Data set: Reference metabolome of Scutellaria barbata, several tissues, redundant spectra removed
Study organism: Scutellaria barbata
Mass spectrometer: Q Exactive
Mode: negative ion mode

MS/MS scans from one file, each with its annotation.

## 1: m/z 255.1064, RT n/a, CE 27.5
- Large, over 30%: 197.0280 [C9H9O3S- (C4H10 lost)], 255.1062 [precursor]
- Medium, 5 to 30%: 198.0356 [C9H10O3S-•]
- Small, up to 5%: 79.9577, 93.0347, 117.0347, 135.0453, 161.0244, 183.0123 [C8H7O3S- (C5H12 lost)], 184.0201, 211.0432, 212.0521, 226.0674, 230.0254
Interpretation: C13H19O3S-; most likely C13H20O3S as [M-H]-. No structure assigned. Class: Benzene and substituted derivatives.
Possible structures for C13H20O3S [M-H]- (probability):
  4-(2,4-dimethylpentan-2-yl)benzenesulfonic acid, CC(C)CC(C)(C)c1ccc(S(=O)(=O)O)cc1 0.21
  4-(2,3,3-trimethylbutan-2-yl)benzenesulfonic acid, CC(C)(C)C(C)(C)c1ccc(S(=O)(=O)O)cc1 0.04
  something else 0.75

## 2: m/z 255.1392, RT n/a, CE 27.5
- Large, over 30%: 255.1393 [precursor]
- Medium, 5 to 30%: 211.1488 [C16H19- (CO2 lost)], 225.0923 [C15H13O2- (C2H6 lost)], 227.1443 [C16H19O- (CO lost)], 239.1079 [C16H15O2- (CH4 lost)], 240.1150 [C16H16O2-•]
- Small, up to 5%: 68.9982, 81.0346, 93.0346, 95.0505 [C6H7O-], 108.0218, 122.0379, 148.0531, 159.0814, 183.1188, 195.1179, 197.0973 [C14H13O- (C3H6O lost)], 211.1131 [C15H15O- (C2H4O lost)], 213.1287 [C15H17O- (C2H2O lost)], 225.1275, 227.1089, 237.1294 [C17H17O- (H2O lost)]
Interpretation: C17H19O2-; most likely C17H20O2 as [M-H]-. No structure assigned.
Possible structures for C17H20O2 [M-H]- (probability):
  3,6,6,9-tetramethyl-7,8-dihydrobenzo[c]chromen-1-ol, CC1=CC2=C(CC1)C(C)(C)Oc1cc(C)cc(O)c12 0.29
  C=C1Oc2cc(CC)cc(O)c2C2C=C(C)CCC12 0.12
  1,6,6,9-tetramethyl-7,8-dihydrobenzo[c]chromen-3-ol, CC1=CC2=C(CC1)C(C)(C)Oc1cc(O)cc(C)c12 0.06
  something else 0.53

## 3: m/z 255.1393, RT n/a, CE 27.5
- Large, over 30%: 255.1392 [precursor]
- Medium, 5 to 30%: 93.0347 [C6H5O-], 149.0974 [C10H13O-], 219.8458, 225.0924 [C15H13O2- (C2H6 lost)], 227.1444 [C16H19O- (CO lost)], 239.1078 [C16H15O2- (CH4 lost)]
- Small, up to 5%: 59.0138 [C2H3O2-], 65.0031 [C4HO-], 74.0249, 117.0348 [C8H5O-], 152.9173, 170.8837, 172.8810, 185.0230, 194.9281, 197.0984 [C14H13O- (C3H6O lost)], 197.9022, 211.1131 [C15H15O- (C2H4O lost)], 211.1492 [C16H19- (CO2 lost)], 227.0358, 240.1154 [C16H16O2-•]
Interpretation: C17H19O2-; most likely C17H20O2 as [M-H]-. No structure assigned.
Possible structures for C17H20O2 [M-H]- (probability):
  CC12CCC(C(=Cc3ccccc3O)C1=O)C2(C)C 0.35
  CC12C=C(C(=O)Oc3ccccc3)C(CC1)C2(C)C 0.04
  something else 0.61

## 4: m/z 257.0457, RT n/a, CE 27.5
- Large, over 30%: 65.0033 [C4HO-], 111.0089 [C5H3O3-], 119.0504, 143.0504 [C10H7O-], 213.0558 [C13H9O3- (CO2 lost)], 257.0457 [precursor]
- Medium, 5 to 30%: 67.0189 [C4H3O-], 68.9982 [C3HO2-], 83.0139 [C4H3O2-], 108.9931, 117.0346 [C8H5O-], 136.9882, 141.0712 [C11H9-], 157.0659 [C11H9O- (C3O4 lost)], 169.0658 [C12H9O- (C2O4 lost)], 171.0456 [C11H7O2- (C3H2O3 lost)], 185.0612 [C12H9O2- (C2O3 lost)], 187.0404 [C11H7O3- (C3H2O2 lost)], 189.0571
- Small, up to 5%: 145.0661, 215.0350 [C12H7O4- (C2H2O lost)], 229.0495
Interpretation: Composition C14H9O5-; not identified further.

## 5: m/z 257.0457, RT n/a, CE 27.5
- Large, over 30%: 119.0504, 136.9881, 143.0504 [C10H7O-], 187.0402 [C11H7O3- (C3H2O2 lost)], 213.0562 [C13H9O3- (CO2 lost)], 257.0459 [precursor]
- Medium, 5 to 30%: 65.0033 [C4HO-], 68.9982 [C3HO2-], 117.0347 [C8H5O-], 145.0296 [C9H5O2-], 158.0373 [C10H6O2-•], 159.0455 [C10H7O2- (C4H2O3 lost)], 167.0505 [C12H7O- (C2H2O4 lost)], 169.0662 [C12H9O- (C2O4 lost)], 185.0610 [C12H9O2- (C2O3 lost)], 195.0459 [C13H7O2- (CH2O3 lost)], 211.0401 [C13H7O3- (CH2O2 lost)]
- Small, up to 5%: 111.0089 [C5H3O3-], 127.0039, 188.0439, 229.0508, 255.0302
Interpretation: Composition C14H9O5-; not identified further.

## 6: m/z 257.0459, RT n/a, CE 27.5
- Large, over 30%: 119.0504
- Medium, 5 to 30%: 65.0033 [C4HO-], 111.0089, 136.9882, 143.0504 [C10H7O-], 187.0403 [C11H7O3- (C3H2O2 lost)], 257.0461 [precursor]
- Small, up to 5%: 67.0188, 68.9982 [C3HO2-], 83.0505, 92.9984, 117.0348 [C8H5O-], 120.0537, 145.0298 [C9H5O2-], 169.0660, 169.0871, 185.0614 [C12H9O2- (C2O3 lost)], 213.0562
Interpretation: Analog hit: Naringenin chalcone | O=C(C=Cc1ccc(O)cc1)c1c(O)cc(O)cc1O | [M-H]- | delta -14.0157 | -CH2. Ion C14H9O5-, neutral C14H10O5. Likely change: one CH2 fewer (demethylated form or lower homolog). The formula is firmer than the structure.

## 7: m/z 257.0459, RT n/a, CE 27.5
- Large, over 30%: 65.0033 [C4HO-], 119.0504, 136.9882, 257.0458 [precursor]
- Medium, 5 to 30%: 117.0348 [C8H5O-], 143.0504 [C10H7O-], 185.0611 [C12H9O2- (C2O3 lost)], 187.0401 [C11H7O3- (C3H2O2 lost)]
- Small, up to 5%: 68.9984 [C3HO2-], 92.9983, 93.0346 [C6H5O-], 108.9931, 111.0091 [C5H3O3-], 120.0536, 145.0299 [C9H5O2-], 157.0661 [C11H9O- (C3O4 lost)], 158.0377, 163.0035, 201.0559, 211.0410, 213.0564 [C13H9O3- (CO2 lost)], 229.0511 [C13H9O4- (CO lost)]
Interpretation: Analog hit: Naringenin chalcone | O=C(C=Cc1ccc(O)cc1)c1c(O)cc(O)cc1O | [M-H]- | delta -14.0157 | -CH2. Likely C14H10O5, observed as [M-H]-. Reads as one CH2 fewer (demethylated form or lower homolog). The link is tentative.

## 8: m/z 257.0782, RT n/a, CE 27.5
- Large, over 30%: 167.0464 [C7H7N2O3- (C3H6O3 lost)]
- Medium, 5 to 30%: 61.9884, 78.9591, 82.0299 [C4H4NO-], 110.0249 [C5H4NO2-], 117.0195 [C4H5O4-], 119.0506 [C8H7O-], 125.0357 [C5H5N2O2-], 131.0202, 156.9993, 197.0570 [C8H9N2O4- (C2H4O2 lost)], 240.0667, 257.0779 [precursor]
- Small, up to 5%: 59.0138, 73.0295 [C3H5O2-], 111.0568, 130.0874, 131.0827, 138.0438, 139.0514 [C6H7N2O2-], 153.0309, 198.0558
Interpretation: Composition C10H13N2O6-; not identified further.

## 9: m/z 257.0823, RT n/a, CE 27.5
- Large, over 30%: 65.0397 [C5H5-], 107.0504 [C7H7O-]
- Medium, 5 to 30%: 65.0033 [C4HO-], 119.0503 [C8H7O-], 213.0922 [C14H13O2- (CO2 lost)], 257.0822 [precursor]
- Small, up to 5%: 68.9982, 96.9933, 108.0537, 111.0089 [C5H3O3-], 117.0349, 127.0038, 136.9881, 141.0712, 143.0502, 145.0664 [C10H9O-], 157.0665, 169.0663, 171.0454, 185.0609, 187.0408, 213.0557
Interpretation: C15H13O4-; most likely C15H14O4 as [M-H]-. No structure assigned. Class: Stilbenes.
Possible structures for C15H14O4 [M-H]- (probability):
  Lunularic acid, O=C(O)c1c(O)cccc1CCc1ccc(O)cc1 0.43
  Davidigenin, O=C(CCc1ccc(O)cc1)c1ccc(O)cc1O 0.10
  something else 0.47

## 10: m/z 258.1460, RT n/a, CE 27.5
- Large, over 30%: 130.0876 [C6H12NO2-], 258.1460 [precursor]
- Medium, 5 to 30%: 58.0298 [C2H4NO-], 70.0298 [C3H4NO-], 74.0248 [C2H4NO2-], 78.9592, 143.1190 [C7H15N2O-], 196.1455 [C10H18N3O- (CH2O3 lost)], 197.1297 [C10H17N2O2- (CH3NO2 lost)]
- Small, up to 5%: 61.9884, 82.0299, 87.0565, 88.0405, 96.9697, 127.0513 [C5H7N2O2-], 141.1037, 145.0982, 155.1191 [C8H15N2O-], 183.1141, 214.1567 [C10H20N3O2- (CO2 lost)], 214.1925, 241.1199 [C11H17N2O4- (NH3 lost)]
Interpretation: C11H20N3O4-; most likely C11H21N3O4 as [M-H]-. No structure assigned. Class: Carboxylic acids and derivatives.

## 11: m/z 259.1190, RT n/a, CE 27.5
- Large, over 30%: 259.1188 [precursor]
- Medium, 5 to 30%: 59.0139 [C2H3O2-], 71.0139 [C3H3O2-], 71.0502 [C4H7O-], 73.0296 [C3H5O2-], 97.0660 [C6H9O-], 101.0610 [C5H9O2-], 113.0611 [C6H9O2-], 115.0403 [C5H7O3-], 145.0509 [C6H9O4-], 179.1077 [C11H15O2- (CH4O4 lost)], 197.1185 [C11H17O3- (CH2O3 lost)], 215.1292 [C11H19O4- (CO2 lost)], 241.1085 [C12H17O5- (H2O lost)]
- Small, up to 5%: 57.0345 [C3H5O-], 69.0346 [C4H5O-], 83.0502 [C5H7O-], 97.0296 [C5H5O2-], 99.0454 [C5H7O2-], 109.0658 [C7H9O-], 135.1180 [C10H15-], 231.0302
Interpretation: C12H19O6-; most likely C12H20O6 as [M-H]-. No structure assigned.

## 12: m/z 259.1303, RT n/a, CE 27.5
- Large, over 30%: 130.0876 [C6H12NO2-], 241.1197 [C11H17N2O4- (H2O lost)]
- Medium, 5 to 30%: 128.0356 [C5H6NO3-], 171.1507 [C9H19N2O- (C2O4 lost)], 197.1298 [C10H17N2O2- (CH2O3 lost)], 259.1302 [precursor]
- Small, up to 5%: 59.0138, 71.0139, 78.9590, 82.0299 [C4H4NO-], 82.0664, 84.0455 [C4H6NO-], 96.9698, 100.0406, 101.0721 [C4H9N2O-], 112.0405, 127.0514 [C5H7N2O2-], 131.0909, 141.1035, 180.1031, 215.1405, 242.1230
Interpretation: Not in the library, but it fragments like 2-(3-carboxypropanoylamino)-3-methylpentanoic acid (CCC(C)C(NC(=O)CCC(=O)O)C(=O)O) offset by +29.0265 = +CH3N. Formula C11H20N2O5, [M-H]-. Treat the relationship as a lead only.

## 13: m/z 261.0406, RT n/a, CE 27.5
- Large, over 30%: 109.0296 [C6H5O2-], 133.0297 [C8H5O2-], 217.0508 [C12H9O4- (CO2 lost)]
- Medium, 5 to 30%: 174.0320, 175.0402 [C10H7O3- (C3H2O3 lost)], 189.0560 [C11H9O3- (C2O3 lost)], 261.0403 [precursor]
- Small, up to 5%: 70.0572, 74.0248, 81.0344, 107.0141, 110.0330, 132.0219, 134.0336, 145.0660, 151.0409, 155.0822, 161.0611, 177.0198, 183.0781, 218.0544, 227.0680
Interpretation: C13H9O6-; most likely C13H10O6 as [M-H]-. No structure assigned.
Possible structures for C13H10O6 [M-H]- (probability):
  CC1=CC(=O)C(=Cc2c(O)cc(C)oc2=O)C(=O)O1 0.42
  something else 0.58

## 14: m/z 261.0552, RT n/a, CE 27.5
- Large, over 30%: 74.0248 [C2H4NO2-], 78.9590, 87.0565 [C3H7N2O-], 96.0455 [C5H6NO-], 97.0407 [C4H5N2O-], 99.0565 [C4H7N2O-], 112.0405 [C5H6NO2-], 140.0719 [C7H10NO2-], 155.0827 [C7H11N2O2-], 164.0721 [C9H10NO2- (H3NO3S lost)], 165.0670 [C8H9N2O2- (CH4O3S lost)], 178.9633, 183.0775 [C8H11N2O3- (CH2O2S lost)], 227.0678 [C9H11N2O5- (H2S lost)]
- Medium, 5 to 30%: 82.0299 [C4H4NO-], 83.0139 [C4H3O2-], 98.0248 [C4H4NO2-], 108.0457 [C6H6NO-], 112.0771 [C6H10NO-], 113.0357 [C4H5N2O2-], 127.0513 [C5H7N2O2-], 261.0582 [precursor]
Interpretation: C9H13N2O5S-; most likely C9H14N2O5S as [M-H]-. No structure assigned. Class: Carboxylic acids and derivatives.
Possible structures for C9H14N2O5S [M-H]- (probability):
  O=CCCC(=O)NC(CS)C(=O)NCC(=O)O (in silico) 0.18
  something else 0.82

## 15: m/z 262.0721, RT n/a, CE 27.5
- Large, over 30%: 146.0613 [C9H8NO-], 218.0823 [C12H12NO3- (CO2 lost)], 262.0723 [precursor]
- Medium, 5 to 30%: 71.0138 [C3H3O2-], 115.0039 [C4H3O4-], 131.0505 [C9H7O-], 147.0455 [C9H7O2-], 156.0820 [C11H10N-], 174.0920 [C11H12NO- (C2O4 lost)], 200.0719 [C12H10NO2- (CH2O3 lost)]
- Small, up to 5%: 59.0138, 89.0245, 109.0295, 110.0331, 133.0300, 134.0326, 218.0555, 219.0867
Interpretation: Composition C13H12NO5-; not identified further. Class: Carboxylic acids and derivatives.

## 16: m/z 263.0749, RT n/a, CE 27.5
- Large, over 30%: 233.0279 [C12H9O3S- (C2H6 lost)], 263.0749 [precursor]
- Medium, 5 to 30%: 234.0355 [C12H10O3S-•]
- Small, up to 5%: 79.9573, 80.9653, 169.0658, 170.0733, 199.1132 [C14H15O- (O2S lost)], 206.0038, 235.0387, 247.0438, 248.0509
Interpretation: C14H15O3S-; most likely C14H16O3S as [M-H]-. No structure assigned. Class: Naphthalenes.
Possible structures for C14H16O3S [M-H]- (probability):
  4-butan-2-ylnaphthalene-1-sulfonic acid, CCC(C)c1ccc(S(=O)(=O)O)c2ccccc12 0.22
  6-butan-2-ylnaphthalene-2-sulfonic acid, CCC(C)c1ccc2cc(S(=O)(=O)O)ccc2c1 0.08
  5-butan-2-ylnaphthalene-1-sulfonic acid, CCC(C)c1cccc2c(S(=O)(=O)O)cccc12 0.04
  8-butan-2-ylnaphthalene-2-sulfonic acid, CCC(C)c1cccc2ccc(S(=O)(=O)O)cc12 0.03
  something else 0.63

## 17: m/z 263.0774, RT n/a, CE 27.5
- Large, over 30%: 59.0139 [C2H3O2-]
- Small, up to 5%: 50.0600, 73.0295, 86.9425, 133.0298, 193.8388, 215.8333, 215.8568, 229.7638
Interpretation: C10H15O8-; most likely C10H16O8 as [M-H]-. No structure assigned.

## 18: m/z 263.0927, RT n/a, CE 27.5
- Large, over 30%: 59.0139 [C2H3O2-]
- Medium, 5 to 30%: 83.0139 [C4H3O2-], 115.0402 [C5H7O3-]
- Small, up to 5%: 73.0295 [C3H5O2-], 157.0509, 171.0459, 221.0826
Interpretation: C14H15O5-; most likely C14H16O5 as [M-H]-. No structure assigned.

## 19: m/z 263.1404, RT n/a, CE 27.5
- Large, over 30%: 115.0879 [C5H11N2O- (piece *NC(=O)C(N)C(C)C)], 263.1403 [precursor]
- Medium, 5 to 30%: 91.0554 [C7H7- (piece *Cc1ccccc1)], 110.9413, 147.0455 [C9H7O2- (piece *C(Cc1ccccc1)C(=O)O)], 164.0718 [C9H10NO2- (piece *NC(Cc1ccccc1)C(=O)O)], 204.9230, 219.1505 [C13H19N2O- (CO2 lost)]
- Small, up to 5%: 59.0138, 69.9290, 69.9327, 72.0093, 73.0297, 74.9644, 78.9592, 98.0616, 116.0910, 147.0680, 168.9460
Interpretation: Level 2: Valylphenylalanine | C14H20N2O3 | [M-H]- | C(c1ccccc1)C(NC(=O)C(N)C(C)C)C(=O)O. Compound class: Carboxylic acids and derivatives.

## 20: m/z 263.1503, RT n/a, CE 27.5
- Large, over 30%: 59.0139 [C2H3O2-], 71.0139 [C3H3O2-], 73.0296 [C3H5O2-], 85.0297 [C4H5O2-], 101.0246 [C4H5O3-], 113.0247 [C5H5O3-]
- Medium, 5 to 30%: 55.0188 [C3H3O-], 57.0346 [C3H5O-], 83.0140 [C4H3O2-], 95.0141 [C5H3O2-], 99.0090 [C4H3O3-], 133.0299, 159.0302, 161.0459 [C6H9O5-], 263.1509 [precursor]
- Small, up to 5%: 86.0010, 87.0090 [C3H3O3-], 89.0247 [C3H5O3-], 99.0820 [C6H11O-], 111.0090, 157.0296, 245.0098
Interpretation: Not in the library, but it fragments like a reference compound (CCCCCOC1(CO)OCC(O)C(O)C1O) offset by +14.0157 = +CH2. Formula C12H24O6, [M-H]-. Probably one more CH2 (methylated form or homolog); the site is not known.

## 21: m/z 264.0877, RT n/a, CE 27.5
- Large, over 30%: 82.0299 [C4H4NO-], 98.0249 [C4H4NO2-], 100.0406 [C4H6NO2-], 119.0504 [C8H7O-], 264.0878 [precursor]
- Medium, 5 to 30%: 72.0455 [C3H6NO-], 192.1032 [C11H14NO2- (C2O3 lost)], 218.0823 [C12H12NO3- (CH2O2 lost)], 220.0983 [C12H14NO3- (CO2 lost)]
- Small, up to 5%: 59.0136, 85.0298, 161.0238, 177.0552, 178.0510, 246.2207, 262.1639
Interpretation: Composition C13H14NO5-; not identified further.

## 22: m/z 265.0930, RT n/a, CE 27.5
- Large, over 30%: 59.0139 [C2H3O2-], 71.0139 [C3H3O2-], 89.0245 [C3H5O3-]
- Medium, 5 to 30%: 85.0296 [C4H5O2-], 101.0245 [C4H5O3-], 113.0247 [C5H5O3-], 119.0352 [C4H7O4-], 122.0250, 123.0284, 265.0932 [precursor]
- Small, up to 5%: 72.9932, 78.9594, 83.0141, 87.0090, 95.0139, 96.9604, 103.0404, 131.0355, 143.0355, 149.0457, 161.0464, 179.0569
Interpretation: C10H17O8-; most likely C10H18O8 as [M-H]-. No structure assigned. Class: Organooxygen compounds.
Possible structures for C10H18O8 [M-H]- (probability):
  CC(C)(OC1OC(CO)C(O)C(O)C1O)C(=O)O 0.23
  something else 0.77

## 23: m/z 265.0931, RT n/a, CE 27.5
- Large, over 30%: 59.0139 [C2H3O2-], 71.0139 [C3H3O2-], 85.0296 [C4H5O2-], 89.0246 [C3H5O3-]
- Medium, 5 to 30%: 78.9590, 101.0245 [C4H5O3-], 113.0246 [C5H5O3-], 119.0352 [C4H7O4-], 221.0932, 265.0941 [precursor]
- Small, up to 5%: 73.0296 [C3H5O2-], 74.0249, 83.0141 [C4H3O2-], 87.0090 [C3H3O3-], 95.0141 [C5H3O2-], 122.0248, 131.0352 [C5H7O4-], 134.0474, 143.0349 [C6H7O4-], 150.0424, 161.0457, 179.0559
Interpretation: Level 3: related to the [M-H]- ion of 2-methylidene-4-[(2R,3R,4S,5S,6R)-3,4,5-trihydroxy-6-(hydroxymethyl)oxan-2-yl]oxybutanoic acid, C=C(CCOC1OC(CO)C(O)C(O)C1O)C(=O)O, with -C (-12.0000 Da). Ion C10H17O8-, neutral C10H18O8. The scaffold is a hypothesis.

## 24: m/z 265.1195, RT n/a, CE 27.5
- Large, over 30%: 73.0408 [C2H5N2O-], 164.0718 [C9H10NO2-], 221.0932 [C11H13N2O3- (C2H4O lost)], 265.1195 [precursor]
- Medium, 5 to 30%: 59.0138 [C2H3O2-], 96.9600, 119.0504 [C8H7O-], 127.0515 [C5H7N2O2-], 145.0297 [C9H5O2-], 145.0618 [C5H9N2O3-], 147.0454 [C9H7O2-], 247.1089 [C13H15N2O3- (H2O lost)]
- Small, up to 5%: 71.0140, 72.0092 [C2H2NO2-], 74.0248, 91.0554, 96.9695, 101.0722, 134.0476, 163.0400, 177.1038, 222.0978
Interpretation: [M-H]- of C13H18N2O4: H-Thr-Phe-OH, CC(O)C(N)C(=O)NC(Cc1ccccc1)C(=O)O, or an isomer much like it. Class: Carboxylic acids and derivatives.
Possible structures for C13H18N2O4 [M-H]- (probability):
  H-Thr-Phe-OH, CC(O)C(N)C(=O)NC(Cc1ccccc1)C(=O)O 0.92
  something else 0.08

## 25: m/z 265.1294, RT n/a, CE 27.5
- Large, over 30%: 59.0138 [C2H3O2-], 71.0138 [C3H3O2-], 73.0295 [C3H5O2-], 85.0296 [C4H5O2-], 101.0245 [C4H5O3-], 113.0246 [C5H5O3-], 161.0457 [C6H9O5-]
- Medium, 5 to 30%: 55.0188 [C3H3O-], 57.0345 [C3H5O-], 61.9883, 75.0088 [C2H3O3-], 83.0139 [C4H3O2-], 87.0086 [C3H3O3-], 89.0244 [C3H5O3-], 95.0141 [C5H3O2-], 99.0089 [C4H3O3-], 134.0473, 159.0300, 207.0505 [C7H11O7- (C4H10 lost)], 265.1284 [precursor]
- Small, up to 5%: 96.9601, 111.0089 [C5H3O3-]
Interpretation: Composition C11H21O7-; not identified further. Class: Fatty Acyls.
